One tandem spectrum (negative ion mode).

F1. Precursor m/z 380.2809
59.0138; 100 C2H3O2- | 182.9335; 2 | 268.8652; 2 | 267.7079; 2 | 106.1201; 1 | 86.9156; 1
ID: Composition C22H38NO4-; not identified further. Collision energy 27.5.

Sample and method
Species named by the depositors: Astragalus membranaceus
Instrument: Q Exactive
Study: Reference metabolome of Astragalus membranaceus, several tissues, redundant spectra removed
